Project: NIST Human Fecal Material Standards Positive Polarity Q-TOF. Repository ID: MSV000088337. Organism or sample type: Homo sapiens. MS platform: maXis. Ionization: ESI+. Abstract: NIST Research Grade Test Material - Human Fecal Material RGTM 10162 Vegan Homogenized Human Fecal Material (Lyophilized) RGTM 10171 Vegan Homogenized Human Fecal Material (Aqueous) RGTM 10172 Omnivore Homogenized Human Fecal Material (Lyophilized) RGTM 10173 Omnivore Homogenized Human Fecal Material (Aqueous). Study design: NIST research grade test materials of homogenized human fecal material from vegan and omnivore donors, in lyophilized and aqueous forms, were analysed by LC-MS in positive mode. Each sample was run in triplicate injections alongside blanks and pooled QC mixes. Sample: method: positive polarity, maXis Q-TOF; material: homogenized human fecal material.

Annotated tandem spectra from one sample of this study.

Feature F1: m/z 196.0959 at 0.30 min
dominant (>50%): 96.043 [C5H6NO+] | minor (5-20%): 72.081 [C4H10N+], 84.080 [C5H10N+], 94.064 [C6H8N+], 97.046, 101.058 [C5H9O2+ (C5H5NO lost)], 107.071, 116.069 [C5H10NO2+ (C5H4O lost)], 118.084, 136.110, 196.097 [C10H14NO3+ precursor] | trace (<5%): 83.048 [C5H7O+], 121.086, 122.058 [C7H8NO+ (C3H6O2 lost)], 156.972
Result: Likely formula C10H13NO3 ([M+H]+, ion C10H14NO3+). Confidence 0.80.

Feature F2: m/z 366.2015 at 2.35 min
dominant (>50%): 86.095 [C5H12N+], 120.079 [C8H10N+], 129.101 [C6H13N2O+], 136.074 [C8H10NO+] | major (20-50%): 70.065 [C4H8N+], 84.080 [C5H10N+], 110.070 [C5H8N3+], 120.042 [C7H6NO+], 157.131 [C8H17N2O+], 187.144 [C9H19N2O2+], 347.163 | minor (5-20%): 84.043 [C4H6NO+], 101.069 [C4H9N2O+], 121.081, 130.086 [C6H12NO2+], 142.122 [C8H16NO+], 144.098, 221.126 [C12H17N2O2+], 233.164, 240.132 [C11H18N3O3+], 346.173, 364.181
Result: Likely formula C18H27N3O5 ([M+H]+, ion C18H28N3O5+). Confidence 0.92.
Ranked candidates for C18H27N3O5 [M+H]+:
- Ala-Leu-Tyr, CC(C)CC(NC(=O)C(C)N)C(=O)NC(Cc1ccc(O)cc1)C(=O)O: 0.06
- Leu-Ser-Phe, CC(C)CC(N)C(=O)NC(CO)C(=O)NC(Cc1ccccc1)C(=O)O: 0.05
- Leu-Ala-Tyr, CC(C)CC(N)C(=O)NC(C)C(=O)NC(Cc1ccc(O)cc1)C(=O)O: 0.04
- Leu-Phe-Ser, CC(C)CC(N)C(=O)NC(Cc1ccccc1)C(=O)NC(CO)C(=O)O: 0.04
- Ile-Ala-Tyr, CCC(C)C(N)C(=O)NC(C)C(=O)NC(Cc1ccc(O)cc1)C(=O)O: 0.03
- something else: 0.78

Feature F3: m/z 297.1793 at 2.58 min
dominant (>50%): 180.101 [C10H14NO2+], 297.180 [C15H25N2O4+ precursor] | minor (5-20%): 80.049 [C5H6N+], 84.079 [C5H10N+], 110.069, 120.079 [C8H10N+], 136.074 [C8H10NO+], 150.090 [C9H12NO+], 181.103, 197.127 [C10H17N2O2+] | trace (<5%): 86.095 [C5H12N+], 101.058 [C5H9O2+], 129.102 [C6H13N2O+], 279.169 [C15H23N2O3+ (H2O lost)], 295.166
Result: Ion formula C15H25N2O4+; adduct and structure open. Confidence 0.96.

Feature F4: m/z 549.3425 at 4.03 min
dominant (>50%): 299.175, 300.182, 301.188 [C18H25N2O2+], 426.274 | major (20-50%): 425.266 [C27H37O4+], 549.344 [C32H45N4O4+ precursor] | minor (5-20%): 302.193, 424.259 [C30H34NO+], 427.279 | trace (<5%): 547.355
Result: Likely formula C32H44N4O4 ([M+H]+, ion C32H45N4O4+). Likely class: Tetrapyrroles and derivatives. Confidence 0.95.

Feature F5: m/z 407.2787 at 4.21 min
dominant (>50%): 325.251 [C23H33O+ (CH6O4 lost)], 353.245 [C24H33O2+ (3 H2O lost)], 371.256 [C24H35O3+ (2 H2O lost)] | major (20-50%): 105.068 [C8H9+], 119.085 [C9H11+], 131.083 [C10H11+], 135.116 [C10H15+], 145.100 [C11H13+], 147.115 [C11H15+], 157.100 [C12H13+], 159.116 [C12H15+], 180.101, 185.131 [C14H17+], 199.145 [C15H19+], 213.161 [C16H21+], 307.240 [C23H31+], 335.235 [C24H31O+ (H8O4 lost)], 343.261 [C23H35O2+ (CH2O2 + H2O lost)], 354.250, 390.266, 405.266 | minor (5-20%): 197.131 [C15H17+]
Result: Likely formula C24H38O5 ([M+H]+, ion C24H39O5+). Likely class: Steroids and steroid derivatives. Confidence 0.94.

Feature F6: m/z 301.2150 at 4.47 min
dominant (>50%): 113.058 [C6H9O2+] | minor (5-20%): 105.067, 107.083, 117.069 [C9H9+], 119.085 [C9H11+], 131.085 [C10H11+], 133.099 [C10H13+], 135.117 [C10H15+], 145.099 [C11H13+], 149.095 [C10H13O+], 157.100 [C12H13+], 159.114 [C12H15+], 180.101, 187.146 [C14H19+], 227.182, 301.215 [C20H29O2+ precursor] | trace (<5%): 69.032 [C4H5O+], 81.069 [C6H9+], 91.051, 93.067, 121.100 [C9H13+], 143.086
Result: Ion formula C20H29O2+; adduct and structure open. Confidence 0.99.

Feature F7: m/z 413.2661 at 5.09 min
dominant (>50%): 357.278, 413.266 [C24H38NaO4+ precursor] | major (20-50%): 119.083 [C9H11+], 135.114 [C10H15+], 161.130 [C12H17+], 215.178 [C16H23+], 358.282, 411.257 | minor (5-20%): 107.084 [C8H11+], 109.099, 121.099 [C9H13+], 133.099 [C10H13+], 147.115 [C11H15+], 149.131 [C11H17+], 175.147 [C13H19+], 195.136 [C12H19O2+], 201.162 [C15H21+], 203.178 [C15H23+], 221.152 [C14H21O2+], 247.168 [C16H23O2+], 249.183 [C16H25O2+], 275.199 [C18H27O2+]
Result: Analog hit: ChenoDeoxyCholic acid | CC(CCC(=O)O)C1CCC2C3C(O)CC4CC(O)CCC4(C)C3CCC12C | [M+Na]+ | delta -2.0157 | -H2. Ion C24H38NaO4+, neutral C24H38O4. Most simply two fewer hydrogens (one more ring or double bond), position undetermined. The formula is firmer than the structure.

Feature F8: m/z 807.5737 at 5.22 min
dominant (>50%): 413.266 [C26H37O4+], 415.281 [C26H39O4+] | major (20-50%): 416.285 | minor (5-20%): 414.270, 433.292 [C26H41O5+]
Result: Ion formula C48H80NaO8+; adduct and structure open. Likely class: Steroids and steroid derivatives. Confidence 1.00.

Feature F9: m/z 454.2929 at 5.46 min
dominant (>50%): 193.084 [C11H13O3+], 313.273 | minor (5-20%): 105.069 [C8H9+], 119.083 [C9H11+], 121.098, 133.063 [C9H9O+], 133.100 [C10H13+], 135.078 [C9H11O+], 150.066, 151.071, 161.059 [C10H9O2+], 165.090 [C10H13O2+], 175.110 [C12H15O+], 194.089, 282.279, 314.276 | trace (<5%): 118.041, 175.146 [C13H19+], 189.164, 201.163
Result: Lipid: LPE 16:0 (C21H44NO7P, [M+H]+). The spectrum gives chain length, not branching or attachment site.

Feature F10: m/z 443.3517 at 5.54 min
dominant (>50%): 443.351 [C29H47O3+ precursor] | major (20-50%): 249.183 [C16H25O2+], 425.339 [C29H45O2+ (H2O lost)] | minor (5-20%): 95.083, 107.084 [C8H11+], 121.100 [C9H13+], 133.099 [C10H13+], 147.115 [C11H15+], 149.093 [C10H13O+], 149.131 [C11H17+], 161.130 [C12H17+], 163.146 [C12H19+], 165.089 [C10H13O2+], 173.130 [C13H17+], 175.146 [C13H19+], 177.162 [C13H21+], 187.146 [C14H19+], 189.162 [C14H21+], 203.178 [C15H23+], 231.172 [C16H23O+], 303.231 [C20H31O2+], 407.331
Result: Likely formula C29H46O3 ([M+H]+, ion C29H47O3+). Confidence 0.87.

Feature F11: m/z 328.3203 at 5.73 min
dominant (>50%): 328.319 [C20H42NO2+ precursor] | major (20-50%): 104.069 [C4H10NO2+] | minor (5-20%): 76.037 [C2H6NO2+], 83.083 [C6H11+], 95.083, 107.085 [C8H11+], 119.084 [C9H11+], 121.100 [C9H13+], 135.042, 135.115 [C10H15+], 149.131 [C11H17+], 157.102, 203.181 | trace (<5%): 79.052 [C6H7+], 93.070 [C7H9+], 97.102, 133.100 [C10H13+], 219.206
Result: Ion formula C20H42NO2+; adduct and structure open. Confidence 0.92.
Ranked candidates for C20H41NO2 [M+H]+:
- carboxymethyl-hexadecyl-dimethylazanium, CCCCCCCCCCCCCCCC[N+](C)(C)CC(=O)[O-]: 0.16
- something else: 0.84

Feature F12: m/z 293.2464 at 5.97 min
dominant (>50%): 95.048 [C6H7O+], 113.057 [C6H9O2+] | major (20-50%): 81.069 [C6H9+], 93.068 [C7H9+], 95.083 [C7H11+], 107.085 [C8H11+], 121.100 [C9H13+] | minor (5-20%): 79.053 [C6H7+], 83.051, 85.062, 91.052 [C7H7+], 96.052, 105.043, 109.101 [C8H13+], 123.114 [C9H15+], 133.099 [C10H13+], 135.114, 136.122, 149.095 [C10H13O+], 149.130 [C11H17+], 161.135, 277.222
Result: Ion formula C19H33O2+; adduct and structure open. Confidence 0.98.
Ranked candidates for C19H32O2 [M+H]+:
- 2-methyl-4-tetradec-13-enyl-2H-furan-5-one, C=CCCCCCCCCCCCCC1=CC(C)OC1=O: 0.07
- something else: 0.93

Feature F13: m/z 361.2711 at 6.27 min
dominant (>50%): 361.271 | minor (5-20%): 119.084 [C9H11+], 177.089 | trace (<5%): 81.071, 135.116 [C10H15+], 141.126 [C9H17O+], 149.018 [C6H6NaO3+], 296.301, 359.267
Result: Ion formula C21H38NaO3+; adduct and structure open. This ion alone may not settle the call. Confidence 0.92.

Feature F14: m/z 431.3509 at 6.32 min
dominant (>50%): 151.073 [C9H11O2+] | minor (5-20%): 152.077, 165.089 [C10H13O2+], 361.271 [C23H37O3+ (C5H10 lost)], 429.320 | trace (<5%): 90.975, 191.105 [C12H15O2+], 217.121 [C14H17O2+], 221.117
Result: Ion formula C28H47O3+; adduct and structure open. Likely class: Prenol lipids. Confidence 1.00.

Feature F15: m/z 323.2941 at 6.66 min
dominant (>50%): 323.294 [C21H39O2+ precursor] | major (20-50%): 95.084 [C7H11+] | minor (5-20%): 67.053 [C5H7+], 69.031, 69.068, 81.032 [C5H5O+], 81.068 [C6H9+], 87.043 [C4H7O2+], 93.067, 97.061, 97.099 [C7H13+], 105.068 [C8H9+], 109.102, 113.058 [C6H9O2+], 119.083 [C9H11+], 121.097, 133.101 [C10H13+], 135.116 [C10H15+], 265.100, 267.237, 281.247, 305.282 [C21H37O+ (H2O lost)]
Result: Ion formula C21H39O2+; adduct and structure open. Confidence 1.00.

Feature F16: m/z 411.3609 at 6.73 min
dominant (>50%): 109.099 [C8H13+], 119.083 [C9H11+], 121.099 [C9H13+], 133.099 [C10H13+], 135.115 [C10H15+], 147.115 [C11H15+], 149.131 [C11H17+], 161.130 [C12H17+], 175.146 [C13H19+], 177.162 [C13H21+], 189.162 [C14H21+], 191.178 [C14H23+], 203.178 [C15H23+] | major (20-50%): 95.084 [C7H11+], 105.069 [C8H9+], 107.084 [C8H11+], 159.116 [C12H15+], 163.146 [C12H19+], 201.162 [C15H21+], 217.193 [C16H25+], 393.352, 411.362 [C29H47O+ precursor]
Result: Likely formula C29H46O ([M+H]+, ion C29H47O+). Likely class: Prenol lipids. Confidence 0.83.
Ranked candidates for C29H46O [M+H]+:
- CC1(C)CCC2CCC3(C)C(=CCC4C5(C)CCC(=O)C(C)(C)C5CCC43C)C2C1: 0.29
- CC1CCC2(C)CCC3(C)C(=CCC4C5(C)CCC(=O)C(C)C5CCC43C)C2C1C: 0.03
- something else: 0.68
